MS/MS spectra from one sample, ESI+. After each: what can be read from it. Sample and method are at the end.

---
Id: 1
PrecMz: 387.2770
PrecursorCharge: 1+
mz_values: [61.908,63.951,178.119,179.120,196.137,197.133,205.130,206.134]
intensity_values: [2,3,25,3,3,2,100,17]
ion: [null,null,"C9H17NNaO+",null,null,null,"C10H18N2NaO+",null]
-> Ion formula C20H36N4NaO2+; adduct and structure open. Confidence 0.98. RT = 3.7 min

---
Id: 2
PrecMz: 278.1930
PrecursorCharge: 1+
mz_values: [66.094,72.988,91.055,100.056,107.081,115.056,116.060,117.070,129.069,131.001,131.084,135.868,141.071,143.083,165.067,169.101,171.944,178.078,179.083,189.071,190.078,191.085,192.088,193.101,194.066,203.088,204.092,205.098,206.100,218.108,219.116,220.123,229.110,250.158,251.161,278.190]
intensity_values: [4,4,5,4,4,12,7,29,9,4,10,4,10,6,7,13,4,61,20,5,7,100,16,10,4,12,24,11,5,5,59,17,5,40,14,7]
ion: [null,null,"C7H7+",null,null,null,null,"C9H9+","C10H9+",null,"C10H11+",null,"C11H9+","C11H11+",null,"C13H13+",null,null,null,null,null,"C15H11+ (loss of C5H13N)",null,"C15H13+ (loss of C5H11N)",null,null,null,"C16H13+ (loss of C4H11N)",null,null,"C17H15+ (loss of C3H9N)",null,null,"C18H20N+ (loss of C2H4)",null,"precursor"]
-> Ion formula C20H24N+; adduct and structure open. Confidence 1.00. RT = 4.2 min

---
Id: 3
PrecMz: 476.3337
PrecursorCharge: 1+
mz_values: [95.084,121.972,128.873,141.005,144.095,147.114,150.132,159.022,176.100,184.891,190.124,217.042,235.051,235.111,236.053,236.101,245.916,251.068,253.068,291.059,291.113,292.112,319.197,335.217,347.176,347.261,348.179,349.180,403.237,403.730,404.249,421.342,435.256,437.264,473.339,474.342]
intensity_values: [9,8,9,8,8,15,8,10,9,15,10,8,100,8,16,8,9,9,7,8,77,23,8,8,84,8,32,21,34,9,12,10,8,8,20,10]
ion: ["C7H11+",null,null,null,null,null,null,null,null,null,null,null,null,null,null,null,null,null,null,null,"C16H20O3P+","C15H19NO3P+",null,null,"C20H28O3P+",null,null,null,"C24H36O3P+ (loss of C4H11N)",null,null,null,null,null,null,null]
-> Ion formula C28H47NO3P+; adduct and structure open. Confidence 0.93. RT = 8.1 min

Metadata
Instrument: maXis
Run type: standard
Extract: methanol
Dose: 10 µM
Data set: NIH Pharmacologically Active Library
